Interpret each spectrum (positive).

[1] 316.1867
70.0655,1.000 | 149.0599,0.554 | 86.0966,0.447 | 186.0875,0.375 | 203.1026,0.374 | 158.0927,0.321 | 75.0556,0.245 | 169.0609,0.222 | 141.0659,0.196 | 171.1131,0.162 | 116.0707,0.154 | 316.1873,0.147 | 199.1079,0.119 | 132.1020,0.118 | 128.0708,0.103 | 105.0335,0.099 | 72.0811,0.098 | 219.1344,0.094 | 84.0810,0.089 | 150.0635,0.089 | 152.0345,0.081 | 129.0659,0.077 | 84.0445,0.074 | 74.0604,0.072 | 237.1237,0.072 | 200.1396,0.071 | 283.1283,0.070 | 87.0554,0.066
Likely formula C14H25N3O5 ([M+H]+, ion C14H26N3O5+). Retention time: 0.7 min.

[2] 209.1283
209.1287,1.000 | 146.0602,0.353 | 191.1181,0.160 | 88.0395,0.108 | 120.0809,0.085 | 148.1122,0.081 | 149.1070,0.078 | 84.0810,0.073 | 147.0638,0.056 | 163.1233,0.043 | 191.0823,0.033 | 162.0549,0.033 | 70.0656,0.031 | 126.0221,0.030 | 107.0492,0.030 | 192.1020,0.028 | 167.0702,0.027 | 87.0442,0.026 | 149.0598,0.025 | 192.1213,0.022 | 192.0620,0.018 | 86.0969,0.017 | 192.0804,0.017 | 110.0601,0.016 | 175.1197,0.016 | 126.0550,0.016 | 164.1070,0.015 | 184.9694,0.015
Ion formula C11H17N2O2+; adduct and structure open. Retention time: 0.7 min.

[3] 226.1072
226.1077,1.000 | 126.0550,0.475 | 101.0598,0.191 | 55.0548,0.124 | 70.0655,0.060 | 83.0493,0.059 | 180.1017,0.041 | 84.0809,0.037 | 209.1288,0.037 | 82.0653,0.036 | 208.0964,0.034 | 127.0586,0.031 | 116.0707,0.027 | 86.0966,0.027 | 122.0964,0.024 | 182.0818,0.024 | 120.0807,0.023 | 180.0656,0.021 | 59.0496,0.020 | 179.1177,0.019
Peaks explained: 126.0550 C6H8NO2+, 101.0598 C5H9O2+, 55.0548 C4H7+. Ion formula C11H16NO4+; adduct and structure open. Retention time: 0.7 min.

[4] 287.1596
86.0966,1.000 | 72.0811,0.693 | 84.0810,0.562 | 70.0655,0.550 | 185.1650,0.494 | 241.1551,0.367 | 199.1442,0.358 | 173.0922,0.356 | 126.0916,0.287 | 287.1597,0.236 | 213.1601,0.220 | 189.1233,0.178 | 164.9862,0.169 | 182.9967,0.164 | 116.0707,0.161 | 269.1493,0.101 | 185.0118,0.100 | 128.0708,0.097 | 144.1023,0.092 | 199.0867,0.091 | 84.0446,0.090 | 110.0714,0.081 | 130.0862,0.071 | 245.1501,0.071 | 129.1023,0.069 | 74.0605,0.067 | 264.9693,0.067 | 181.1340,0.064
Fragment formulas: 241.1551 C12H21N2O3+, 185.1650 C10H21N2O+, 86.0966 C5H12N+, 84.0810 C5H10N+, 72.0811 C4H10N+, 70.0655 C4H8N+. Likely formula C13H22N2O5 ([M+H]+, ion C13H23N2O5+). Class: Carboxylic acids and derivatives. Retention time: 0.8 min.

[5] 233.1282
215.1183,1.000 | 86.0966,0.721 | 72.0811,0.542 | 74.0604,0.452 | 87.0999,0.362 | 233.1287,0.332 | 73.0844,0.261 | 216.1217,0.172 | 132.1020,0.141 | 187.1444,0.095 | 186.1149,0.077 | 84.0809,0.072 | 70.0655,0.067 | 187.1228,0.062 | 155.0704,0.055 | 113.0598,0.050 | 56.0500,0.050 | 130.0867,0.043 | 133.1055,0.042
Ion formula probably C13H17N2O2+. This ion alone may not settle the call. Retention time: 0.8 min.

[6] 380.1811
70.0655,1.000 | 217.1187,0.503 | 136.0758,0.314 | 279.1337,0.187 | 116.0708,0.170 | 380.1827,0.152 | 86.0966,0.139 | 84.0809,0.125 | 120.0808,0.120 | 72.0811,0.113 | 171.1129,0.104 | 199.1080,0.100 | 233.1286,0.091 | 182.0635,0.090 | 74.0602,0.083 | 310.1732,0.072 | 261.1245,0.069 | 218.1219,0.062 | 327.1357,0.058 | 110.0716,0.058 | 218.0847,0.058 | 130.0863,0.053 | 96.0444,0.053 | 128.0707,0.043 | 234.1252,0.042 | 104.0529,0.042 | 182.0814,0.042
Likely formula C18H25N3O6 ([M+H]+, ion C18H26N3O6+). Retention time: 0.8 min.
Ranked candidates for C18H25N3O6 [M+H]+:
- Tyr-Pro-Thr, CC(O)C(NC(=O)C1CCCN1C(=O)C(N)Cc1ccc(O)cc1)C(=O)O: 49%
- Thr-Pro-Tyr, CC(O)C(N)C(=O)N1CCCC1C(=O)NC(Cc1ccc(O)cc1)C(=O)O: 4%
- something else: 47%

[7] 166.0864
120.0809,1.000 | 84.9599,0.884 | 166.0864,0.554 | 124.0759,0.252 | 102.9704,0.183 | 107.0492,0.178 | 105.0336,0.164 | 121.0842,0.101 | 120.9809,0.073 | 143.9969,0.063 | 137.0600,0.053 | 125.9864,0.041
Ion formula C9H12NO2+; adduct and structure open. Possibly formed in the source. Retention time: 0.8 min.

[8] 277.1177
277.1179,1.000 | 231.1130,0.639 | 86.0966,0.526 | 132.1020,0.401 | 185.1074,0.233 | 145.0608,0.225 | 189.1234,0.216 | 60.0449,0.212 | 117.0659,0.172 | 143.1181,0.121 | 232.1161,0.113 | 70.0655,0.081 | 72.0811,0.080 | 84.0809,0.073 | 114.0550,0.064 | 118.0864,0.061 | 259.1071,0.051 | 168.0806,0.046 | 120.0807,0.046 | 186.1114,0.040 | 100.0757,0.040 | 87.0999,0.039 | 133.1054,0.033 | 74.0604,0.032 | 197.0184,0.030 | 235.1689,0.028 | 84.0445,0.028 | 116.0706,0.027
Ion formula probably C14H17N2O4+. Retention time: 0.8 min.

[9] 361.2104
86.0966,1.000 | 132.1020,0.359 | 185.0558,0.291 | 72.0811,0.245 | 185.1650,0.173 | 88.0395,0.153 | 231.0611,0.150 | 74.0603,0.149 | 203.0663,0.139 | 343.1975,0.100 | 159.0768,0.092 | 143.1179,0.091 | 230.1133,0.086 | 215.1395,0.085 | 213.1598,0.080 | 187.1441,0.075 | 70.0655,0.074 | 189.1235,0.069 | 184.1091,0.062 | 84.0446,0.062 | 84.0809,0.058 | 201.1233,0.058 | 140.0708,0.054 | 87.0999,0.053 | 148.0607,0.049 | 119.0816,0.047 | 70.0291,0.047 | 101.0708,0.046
Main product ions: 185.0558 C7H9N2O4+, 132.1020 C6H14NO2+, 86.0966 C5H12N+, 72.0811 C4H10N+. Likely formula C15H28N4O6 ([M+H]+, ion C15H29N4O6+). Retention time: 0.9 min.

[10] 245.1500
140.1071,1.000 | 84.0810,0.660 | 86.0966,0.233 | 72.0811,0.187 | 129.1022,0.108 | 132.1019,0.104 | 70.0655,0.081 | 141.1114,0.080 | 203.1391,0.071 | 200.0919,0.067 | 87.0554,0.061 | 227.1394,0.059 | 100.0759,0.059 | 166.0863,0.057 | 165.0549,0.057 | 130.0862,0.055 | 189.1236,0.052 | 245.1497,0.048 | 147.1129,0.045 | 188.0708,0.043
Ion formula C11H21N2O4+; adduct and structure open. Class: Carboxylic acids and derivatives. Retention time: 0.9 min.

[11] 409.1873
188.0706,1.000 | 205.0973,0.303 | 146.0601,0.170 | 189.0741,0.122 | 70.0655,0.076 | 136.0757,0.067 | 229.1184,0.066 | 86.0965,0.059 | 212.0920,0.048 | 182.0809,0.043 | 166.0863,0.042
Fragment formulas: 205.0973 C11H13N2O2+, 188.0706 C11H10NO2+, 146.0601 C9H8NO+. Ion formula C22H25N4O4+; adduct and structure open. Class: Indoles and derivatives. Retention time: 1.0 min.
Ranked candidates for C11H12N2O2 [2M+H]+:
- Tryptophan, NC(Cc1c[nH]c2ccccc12)C(=O)O: 30%
- something else: 70%

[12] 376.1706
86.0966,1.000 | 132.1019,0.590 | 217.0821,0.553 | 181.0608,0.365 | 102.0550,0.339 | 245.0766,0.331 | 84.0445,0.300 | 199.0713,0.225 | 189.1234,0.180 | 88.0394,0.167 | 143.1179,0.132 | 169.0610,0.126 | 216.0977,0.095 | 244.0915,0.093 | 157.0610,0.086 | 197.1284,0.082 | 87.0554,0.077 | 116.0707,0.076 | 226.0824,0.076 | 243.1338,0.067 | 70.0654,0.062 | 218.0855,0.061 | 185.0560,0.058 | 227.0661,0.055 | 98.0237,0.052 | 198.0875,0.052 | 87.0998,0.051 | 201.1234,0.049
Fragment formulas: 217.0821 C8H13N2O5+, 181.0608 C8H9N2O3+, 132.1019 C6H14NO2+, 86.0966 C5H12N+. Likely formula C15H25N3O8 ([M+H]+, ion C15H26N3O8+). Class: Polypeptides. Retention time: 1.0 min.
Ranked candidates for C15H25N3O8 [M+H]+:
- Asp-Glu-Leu, CC(C)CC(NC(=O)C(CCC(=O)O)NC(=O)C(N)CC(=O)O)C(=O)O: 10%
- Asp-Glu-Ile, CCC(C)C(NC(=O)C(CCC(=O)O)NC(=O)C(N)CC(=O)O)C(=O)O: 7%
- Glu-Asp-Ile, CCC(C)C(NC(=O)C(CC(=O)O)NC(=O)C(N)CCC(=O)O)C(=O)O: 4%
- something else: 79%

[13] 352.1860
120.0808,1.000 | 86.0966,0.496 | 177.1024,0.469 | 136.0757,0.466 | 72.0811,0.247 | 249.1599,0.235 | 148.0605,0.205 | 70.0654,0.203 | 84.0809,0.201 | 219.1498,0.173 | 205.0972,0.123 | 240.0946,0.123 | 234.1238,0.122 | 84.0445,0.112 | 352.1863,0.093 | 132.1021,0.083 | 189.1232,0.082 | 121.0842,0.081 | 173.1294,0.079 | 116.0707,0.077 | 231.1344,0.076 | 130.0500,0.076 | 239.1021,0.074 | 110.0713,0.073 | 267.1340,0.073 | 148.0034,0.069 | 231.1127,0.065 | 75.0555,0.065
Peaks explained: 177.1024 C10H13N2O+, 136.0757 C8H10NO+, 120.0808 C8H10N+, 86.0966 C5H12N+. Likely formula C17H25N3O5 ([M+H]+, ion C17H26N3O5+). Retention time: 1.0 min.

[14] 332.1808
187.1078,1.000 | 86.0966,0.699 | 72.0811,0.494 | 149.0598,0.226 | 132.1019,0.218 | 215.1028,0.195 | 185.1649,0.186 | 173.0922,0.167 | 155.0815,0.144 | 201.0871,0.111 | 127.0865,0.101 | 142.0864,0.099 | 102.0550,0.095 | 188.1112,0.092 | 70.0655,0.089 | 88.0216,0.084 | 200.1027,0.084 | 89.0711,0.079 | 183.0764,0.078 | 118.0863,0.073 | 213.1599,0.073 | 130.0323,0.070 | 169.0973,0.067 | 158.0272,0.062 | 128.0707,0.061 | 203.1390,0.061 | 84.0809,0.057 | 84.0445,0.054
Likely formula C14H25N3O6 ([M+H]+, ion C14H26N3O6+). Retention time: 1.0 min.

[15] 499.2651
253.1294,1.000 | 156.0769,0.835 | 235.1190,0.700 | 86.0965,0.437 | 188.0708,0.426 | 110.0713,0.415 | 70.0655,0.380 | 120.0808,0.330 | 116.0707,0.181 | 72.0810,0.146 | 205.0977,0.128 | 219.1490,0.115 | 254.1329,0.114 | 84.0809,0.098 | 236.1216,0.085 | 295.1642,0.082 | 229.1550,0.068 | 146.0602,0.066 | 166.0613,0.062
Likely formula C25H34N6O5 ([M+H]+, ion C25H35N6O5+). Retention time: 1.0 min.
Ranked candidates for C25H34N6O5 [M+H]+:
- CC(C)C(NC(=O)C(N)Cc1ccccc1)C(=O)N1CCCC1C(=O)NC(Cc1cnc[nH]1)C(=O)O (in silico): 8%
- CC(C)C(N)C(=O)NC(Cc1ccccc1)C(=O)N1CCCC1C(=O)NC(Cc1cnc[nH]1)C(=O)O (in silico): 8%
- something else: 84%

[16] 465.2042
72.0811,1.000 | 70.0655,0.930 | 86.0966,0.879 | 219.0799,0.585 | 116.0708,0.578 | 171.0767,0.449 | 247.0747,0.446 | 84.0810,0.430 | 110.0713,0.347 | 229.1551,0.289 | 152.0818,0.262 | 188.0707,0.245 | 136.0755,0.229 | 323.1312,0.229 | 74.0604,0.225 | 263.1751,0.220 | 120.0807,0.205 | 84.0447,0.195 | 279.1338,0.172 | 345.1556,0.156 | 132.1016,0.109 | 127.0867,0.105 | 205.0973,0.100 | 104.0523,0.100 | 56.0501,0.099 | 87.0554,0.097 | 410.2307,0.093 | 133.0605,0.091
Likely formula C18H32N4O8S ([M+H]+, ion C18H33N4O8S+). Retention time: 1.1 min.
Ranked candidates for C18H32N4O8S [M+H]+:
- CSCCC(NC(=O)C(N)CC(=O)O)C(=O)NC(C(=O)NC(C(=O)O)C(C)O)C(C)C (in silico): 15%
- something else: 85%

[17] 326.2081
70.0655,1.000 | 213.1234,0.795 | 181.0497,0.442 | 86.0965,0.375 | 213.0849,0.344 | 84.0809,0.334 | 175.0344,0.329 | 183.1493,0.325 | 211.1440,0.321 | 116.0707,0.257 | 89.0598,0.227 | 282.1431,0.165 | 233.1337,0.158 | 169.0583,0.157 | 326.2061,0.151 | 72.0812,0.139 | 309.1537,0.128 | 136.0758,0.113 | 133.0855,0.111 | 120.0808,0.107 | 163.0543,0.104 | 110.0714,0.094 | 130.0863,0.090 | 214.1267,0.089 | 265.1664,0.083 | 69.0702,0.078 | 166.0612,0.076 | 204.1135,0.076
Likely formula C16H27N3O4 ([M+H]+, ion C16H28N3O4+). Class: Polypeptides. Retention time: 1.1 min.
Ranked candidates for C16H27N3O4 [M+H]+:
- Ile-Pro-Pro, CCC(C)C(N)C(=O)N1CCCC1C(=O)N1CCCC1C(=O)O: 28%
- Leu-Pro-Pro, CC(C)CC(N)C(=O)N1CCCC1C(=O)N1CCCC1C(=O)O: 15%
- something else: 57%

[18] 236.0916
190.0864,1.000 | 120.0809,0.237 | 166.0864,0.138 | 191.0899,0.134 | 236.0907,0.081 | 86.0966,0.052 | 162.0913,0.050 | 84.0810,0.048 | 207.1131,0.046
Fragments: 190.0864 C11H12NO2+, 166.0864 C9H12NO2+, 162.0913 C10H12NO+, 120.0809 C8H10N+. Likely formula C12H13NO4 ([M+H]+, ion C12H14NO4+). Class: Carboxylic acids and derivatives. Retention time: 1.1 min.
Ranked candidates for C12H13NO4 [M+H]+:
- 2-(2-oxopropanoylamino)-3-phenylpropanoic acid, CC(=O)C(=O)NC(Cc1ccccc1)C(=O)O: 30%
- 2-[[(2S)-oxirane-2-carbonyl]amino]-3-phenylpropanoic acid, O=C(O)C(Cc1ccccc1)NC(=O)C1CO1: 9%
- something else: 61%

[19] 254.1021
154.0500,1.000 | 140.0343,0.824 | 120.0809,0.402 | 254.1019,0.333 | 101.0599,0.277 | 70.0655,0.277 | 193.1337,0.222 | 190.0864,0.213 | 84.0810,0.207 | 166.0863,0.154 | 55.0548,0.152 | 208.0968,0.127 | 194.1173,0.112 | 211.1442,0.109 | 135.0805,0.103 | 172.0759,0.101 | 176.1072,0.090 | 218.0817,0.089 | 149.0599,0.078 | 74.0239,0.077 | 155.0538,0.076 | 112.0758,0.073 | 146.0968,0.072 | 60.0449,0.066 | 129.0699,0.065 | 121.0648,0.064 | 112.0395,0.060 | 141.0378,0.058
Likely formula C12H15NO5 ([M+H]+, ion C12H16NO5+). Retention time: 1.1 min.

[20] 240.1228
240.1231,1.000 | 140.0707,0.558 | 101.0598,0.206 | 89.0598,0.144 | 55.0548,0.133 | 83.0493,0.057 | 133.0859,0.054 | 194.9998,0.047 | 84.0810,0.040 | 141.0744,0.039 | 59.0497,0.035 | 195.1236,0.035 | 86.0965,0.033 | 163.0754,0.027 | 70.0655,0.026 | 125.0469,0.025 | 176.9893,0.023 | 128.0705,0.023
Peaks explained: 140.0707 C7H10NO2+, 133.0859 C6H13O3+, 101.0598 C5H9O2+, 89.0598 C4H9O2+, 83.0493 C5H7O+, 55.0548 C4H7+. Ion formula C12H18NO4+; adduct and structure open. Retention time: 1.2 min.
Ranked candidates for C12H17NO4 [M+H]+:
- CCc1c(O)c(=O)ccn1CCCCC(=O)O (in silico): 17%
- something else: 83%

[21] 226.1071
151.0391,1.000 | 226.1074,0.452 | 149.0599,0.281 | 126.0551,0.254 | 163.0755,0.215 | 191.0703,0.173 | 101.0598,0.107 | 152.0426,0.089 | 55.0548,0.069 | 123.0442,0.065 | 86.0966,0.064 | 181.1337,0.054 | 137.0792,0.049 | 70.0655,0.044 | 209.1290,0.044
Ion formula probably C11H16NO4+. Retention time: 1.2 min.

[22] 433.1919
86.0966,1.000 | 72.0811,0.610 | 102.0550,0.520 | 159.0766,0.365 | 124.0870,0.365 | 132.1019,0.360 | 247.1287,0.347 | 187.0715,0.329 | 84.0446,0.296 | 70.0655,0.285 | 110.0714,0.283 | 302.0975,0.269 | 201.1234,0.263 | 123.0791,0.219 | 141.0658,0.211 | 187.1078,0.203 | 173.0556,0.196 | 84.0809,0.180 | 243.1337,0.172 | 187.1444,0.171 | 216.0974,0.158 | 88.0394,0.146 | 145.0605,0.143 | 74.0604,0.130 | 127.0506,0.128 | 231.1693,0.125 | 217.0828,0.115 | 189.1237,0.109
Likely formula C17H28N4O9 ([M+H]+, ion C17H29N4O9+). Retention time: 1.2 min.

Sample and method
Source: Mus musculus
MS platform: QExactive
Study design: Male DBA/2J mice were treated chronically with paroxetine, an SSRI antidepressant, or vehicle for two weeks. Fecal pellets were collected after 1 and 2 weeks to test how the drug changes the fecal metabolome, especially bile acids.
Preparation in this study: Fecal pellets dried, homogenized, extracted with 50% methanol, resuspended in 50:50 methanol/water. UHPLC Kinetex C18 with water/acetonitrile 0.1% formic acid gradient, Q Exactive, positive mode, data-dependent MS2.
Time: 1 week
Strain: DBA/2J
Material: feces
Data set: Mouse Paroxetine administration
Keywords: fecal metabolome, paroxetine, mouse
Accession: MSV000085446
